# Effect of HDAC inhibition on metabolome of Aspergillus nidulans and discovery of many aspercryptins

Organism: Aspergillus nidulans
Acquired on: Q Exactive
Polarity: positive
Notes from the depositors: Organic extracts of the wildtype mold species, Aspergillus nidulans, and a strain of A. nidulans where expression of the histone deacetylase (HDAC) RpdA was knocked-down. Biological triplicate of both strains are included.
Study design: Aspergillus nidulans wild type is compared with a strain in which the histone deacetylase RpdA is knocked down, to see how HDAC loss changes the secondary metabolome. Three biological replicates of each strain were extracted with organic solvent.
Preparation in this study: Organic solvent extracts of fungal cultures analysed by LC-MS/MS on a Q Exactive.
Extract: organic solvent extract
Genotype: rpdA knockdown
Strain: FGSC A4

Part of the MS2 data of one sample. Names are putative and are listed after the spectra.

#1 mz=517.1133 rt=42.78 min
89.060	1
133.086	1
151.039	2	C8H7O3+
245.045	1
259.060	2	C14H11O5+
271.060	3	C15H11O5+
273.040	2	C14H9O6+
297.076	2	C17H13O5+
339.123	3
349.070	1
350.077	1
361.071	1
364.094	1
365.066	4	C20H13O7+
378.073	3	C21H14O7+•
379.081	4	C21H15O7+
393.060	30	C21H13O8+
394.068	20	C21H14O8+•
395.076	4	C21H15O8+
471.108	1
499.102	2	C28H19O9+
517.113	100	C28H21O10+ precursor
#2 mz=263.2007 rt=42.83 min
67.055	5	C5H7+
81.071	5	C6H9+
93.070	6	C7H9+
95.086	7	C7H11+
107.086	5	C8H11+
109.102	20	C8H13+
121.101	8	C9H13+
123.117	4	C9H15+
133.101	4	C10H13+
135.117	9	C10H15+
139.039	10
147.117	6	C11H15+
149.133	8	C11H17+
153.091	4	C9H13O2+
161.133	5	C12H17+
171.117	4
193.122	6	C12H17O2+
203.180	19	C15H23+
207.138	10	C13H19O2+
227.179	13	C17H23+
245.190	19	C17H25O+
263.201	100	C17H27O2+ precursor
#3 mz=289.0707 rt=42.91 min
95.013	1
106.087	1
111.117	1
141.018	1
151.039	6	C8H7O3+
164.047	1
179.034	48	C9H7O4+
180.037	2
203.034	2
221.045	14	C11H9O5+
227.070	1
227.201	1
243.065	17	C14H11O4+
245.081	5	C14H13O4+
271.060	100	C15H11O5+
272.063	4
289.071	22	C15H13O6+ precursor
#4 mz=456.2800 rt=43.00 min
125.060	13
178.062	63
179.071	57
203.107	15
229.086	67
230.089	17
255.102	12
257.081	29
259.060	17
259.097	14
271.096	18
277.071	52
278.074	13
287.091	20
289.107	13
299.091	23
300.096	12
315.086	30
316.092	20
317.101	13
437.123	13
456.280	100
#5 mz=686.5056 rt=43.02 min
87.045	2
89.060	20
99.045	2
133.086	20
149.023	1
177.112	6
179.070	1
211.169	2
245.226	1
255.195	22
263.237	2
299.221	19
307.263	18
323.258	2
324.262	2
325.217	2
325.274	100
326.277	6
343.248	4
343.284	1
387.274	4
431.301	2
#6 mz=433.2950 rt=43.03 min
81.071	7	C6H9+
95.086	9	C7H11+
109.102	12	C8H13+
123.117	8	C9H15+
127.039	10	C6H7O3+
127.112	6	C8H15O+
135.117	14	C10H15+
137.133	8	C10H17+
139.039	100	C7H7O3+
149.133	8	C11H17+
153.055	5	C8H9O3+
153.127	12	C10H17O+
177.164	7	C13H21+
181.086	6	C10H13O3+
191.179	7	C14H23+
195.102	10	C11H15O3+
203.180	9	C15H23+
207.102	15	C12H15O3+
259.242	10	C19H31+
277.253	7	C19H33O+
329.211	5	C21H29O3+
415.284	15	C26H39O4+
#7 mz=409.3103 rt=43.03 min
93.070	14	C7H9+
107.086	14	C8H11+
121.102	7	C9H13+
133.101	11	C10H13+
135.081	8	C9H11O+
147.117	44	C11H15+
149.133	100	C11H17+
161.133	19	C12H17+
163.148	31	C12H19+
173.133	15	C13H17+
179.143	8	C12H19O+
191.143	47	C13H19O+
203.143	6	C14H19O+
217.159	37	C15H21O+
241.159	9	C17H21O+
243.174	15	C17H23O+
267.174	9	C19H23O+
273.185	10	C18H25O2+
281.190	6	C20H25O+
285.185	8	C19H25O2+
391.300	19	C28H39O+
409.310	13	C28H41O2+ precursor
#8 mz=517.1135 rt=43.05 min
89.060	1
133.086	1
151.039	2
245.044	2
259.060	2
271.060	4	C15H11O5+
273.039	1
297.075	1
308.128	1
339.123	2
349.071	1
350.078	1
365.065	6	C20H13O7+
366.073	1
378.073	3
379.081	7	C21H15O7+
393.060	57	C21H13O8+
394.068	31	C21H14O8+•
395.075	4
471.108	1
499.102	3	C28H19O9+
517.113	100	C28H21O10+ precursor

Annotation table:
1 (517.1133): Ion C28H21O10+, likely [M+H]+ of C28H20O10; structure open. Confidence 0.94.
2 (263.2007): Composition C17H27O2+; not identified further. Confidence 1.00.
3 (289.0707): Ion C15H13O6+, likely [M+H]+ of C15H12O6; structure open. Confidence 0.99.
4 (456.2800): Unknown.
5 (686.5056): Unassigned.
6 (433.2950): Composition C26H41O5+; not identified further. Class: Prenol lipids. Confidence 1.00.
7 (409.3103): Composition C28H41O2+; not identified further. Confidence 0.99.
8 (517.1135): Ion C28H21O10+, likely [M+H]+ of C28H20O10; structure open. Confidence 0.96.
